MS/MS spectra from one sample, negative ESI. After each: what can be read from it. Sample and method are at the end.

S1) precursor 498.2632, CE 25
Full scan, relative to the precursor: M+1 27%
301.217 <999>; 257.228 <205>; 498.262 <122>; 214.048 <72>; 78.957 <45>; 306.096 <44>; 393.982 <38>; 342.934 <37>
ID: [M-H]- of LPE 20:5, C25H42NO7P (rule-based lipid annotation). RT = 73 s.
Fragment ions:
  m/z 498.262 precursor
  m/z 301.217 C20H29O2-
  m/z 257.228 C19H29-
  m/z 214.048 C5H13NO6P-

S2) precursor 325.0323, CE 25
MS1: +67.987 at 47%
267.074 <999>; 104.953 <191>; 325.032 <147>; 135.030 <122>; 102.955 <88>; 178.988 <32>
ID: Composition C10H11ClN4NaO5-; not identified further. This ion alone may not settle the call. RT = 49 s.
Fragment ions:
  m/z 325.032 precursor
  m/z 267.074 C10H11N4O5- (loss of ClNa)

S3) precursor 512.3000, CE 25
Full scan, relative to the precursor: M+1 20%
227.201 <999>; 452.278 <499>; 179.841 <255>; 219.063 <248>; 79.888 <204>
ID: Level 3: LPC 14:0 | C22H46NO7P | [M+HCOO]-. RT = 80 s.
Fragment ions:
  m/z 452.278 C21H43NO7P- (loss of C2H4O2)
  m/z 227.201 C14H27O2-

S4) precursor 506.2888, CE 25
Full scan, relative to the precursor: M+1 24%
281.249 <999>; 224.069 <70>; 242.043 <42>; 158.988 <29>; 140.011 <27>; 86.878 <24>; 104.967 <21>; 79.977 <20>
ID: Likely formula C24H46NO8P ([M-H]-, ion C24H45NO8P-). Likely class: Glycerophospholipids. RT = 115 s.
Structure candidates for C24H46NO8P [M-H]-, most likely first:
  CCCCCCCCC=CCCCCCCCC(=O)OCC(COP(=O)(O)OCCN)OC=O (in silico): 0.15
  CCCCCCCCC=CCCCCCCCC(=O)OC(COC=O)COP(=O)(O)OCCN (in silico): 0.08
  not listed: 0.77
Fragment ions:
  m/z 281.249 C18H33O2-
  m/z 242.043 C6H13NO7P-
  m/z 224.069 C7H15NO5P-

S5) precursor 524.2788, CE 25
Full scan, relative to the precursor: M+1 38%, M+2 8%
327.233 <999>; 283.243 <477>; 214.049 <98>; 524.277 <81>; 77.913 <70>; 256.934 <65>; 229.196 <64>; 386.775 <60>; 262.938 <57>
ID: lysophosphatidylethanolamine; LPE 22:6; C27H44NO7P; [M-H]-. RT = 82 s.
Fragment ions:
  m/z 524.277 precursor
  m/z 327.233 C22H31O2-
  m/z 283.243 C21H31-
  m/z 229.196 C17H25-
  m/z 214.049 C5H13NO6P-

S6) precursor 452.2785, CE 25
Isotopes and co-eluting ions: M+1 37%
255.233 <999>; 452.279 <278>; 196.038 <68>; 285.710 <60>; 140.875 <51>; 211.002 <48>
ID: Level 3: LPE 16:0 | C21H44NO7P | [M-H]-. RT = 110 s.
Fragment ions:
  m/z 452.279 precursor
  m/z 255.233 C16H31O2-
  m/z 196.038 C5H11NO5P-

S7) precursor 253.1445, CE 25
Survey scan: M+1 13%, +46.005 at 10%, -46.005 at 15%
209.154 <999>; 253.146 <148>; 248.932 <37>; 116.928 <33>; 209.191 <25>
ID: Composition C14H21O4-; not identified further. RT = 60 s.
Fragment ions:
  m/z 253.146 precursor
  m/z 209.154 C13H21O2- (loss of CO2)

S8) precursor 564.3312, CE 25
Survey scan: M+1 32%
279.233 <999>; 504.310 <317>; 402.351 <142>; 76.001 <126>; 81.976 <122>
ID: LPC 18:2, C26H50NO7P, [M+HCOO]-; lysophosphatidylcholine by its class-specific fragments. Double-bond position and branching are not determined. RT = 84 s.
Fragment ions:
  m/z 504.310 C25H47NO7P- (loss of C2H4O2)
  m/z 279.233 C18H31O2-

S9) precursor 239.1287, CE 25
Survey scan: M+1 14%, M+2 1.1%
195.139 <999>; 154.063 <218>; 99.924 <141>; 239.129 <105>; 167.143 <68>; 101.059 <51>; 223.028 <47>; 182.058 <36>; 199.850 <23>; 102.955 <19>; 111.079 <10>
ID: Likely formula C13H20O4 ([M-H]-, ion C13H19O4-). RT = 64 s.
Structure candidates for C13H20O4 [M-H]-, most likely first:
  CC(C)CC(=O)C1=C(O)C(CC(C)C)OC1=O: 0.07
  CC(C)(C)C(=O)C1(O)OC(=O)C=C1C(C)(C)C (in silico): 0.07
  not listed: 0.86
Fragment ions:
  m/z 239.129 precursor
  m/z 195.139 C12H19O2- (loss of CO2)
  m/z 167.143 C11H19O- (loss of C2O3)
  m/z 154.063 C8H10O3-•

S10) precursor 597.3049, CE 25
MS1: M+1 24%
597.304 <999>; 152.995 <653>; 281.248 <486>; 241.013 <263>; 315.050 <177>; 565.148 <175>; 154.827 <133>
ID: [M-H]- of LPI 18:1, C27H51O12P (rule-based lipid annotation). RT = 82 s.
Fragment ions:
  m/z 597.304 precursor
  m/z 281.248 C18H33O2-
  m/z 152.995 C3H6O5P-

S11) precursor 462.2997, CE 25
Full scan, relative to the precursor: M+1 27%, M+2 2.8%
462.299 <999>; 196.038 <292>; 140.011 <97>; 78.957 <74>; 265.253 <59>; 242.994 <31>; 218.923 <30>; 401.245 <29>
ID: Composition C23H45NO6P-; not identified further. RT = 131 s.
Fragment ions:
  m/z 462.299 precursor
  m/z 401.245 C21H38O5P- (loss of C2H7NO)
  m/z 265.253 C18H33O-
  m/z 196.038 C5H11NO5P-

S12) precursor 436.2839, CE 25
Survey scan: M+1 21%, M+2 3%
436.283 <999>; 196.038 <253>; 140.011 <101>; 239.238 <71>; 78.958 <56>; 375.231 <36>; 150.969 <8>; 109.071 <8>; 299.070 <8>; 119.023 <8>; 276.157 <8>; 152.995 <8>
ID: Composition C21H43NO6P-; not identified further. Likely class: Glycerophospholipids. RT = 126 s.
Fragment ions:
  m/z 436.283 precursor
  m/z 375.231 C19H36O5P- (loss of C2H7NO)
  m/z 239.238 C16H31O-
  m/z 196.038 C5H11NO5P-

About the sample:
Organism or sample type: Homo sapiens
MS platform: Thermo Q Exactive Orbitrap
Preparation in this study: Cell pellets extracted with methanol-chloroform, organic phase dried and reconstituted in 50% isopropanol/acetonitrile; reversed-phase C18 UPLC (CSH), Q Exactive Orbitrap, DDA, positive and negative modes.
Strain: RCC4
Genotype: STBD1 knockdown (shSTBD1)
Medium: DMEM with 10% fetal bovine serum
Extract: methanol-chloroform lipid extraction
Material: renal cancer cells
Method: negative ion mode
Project: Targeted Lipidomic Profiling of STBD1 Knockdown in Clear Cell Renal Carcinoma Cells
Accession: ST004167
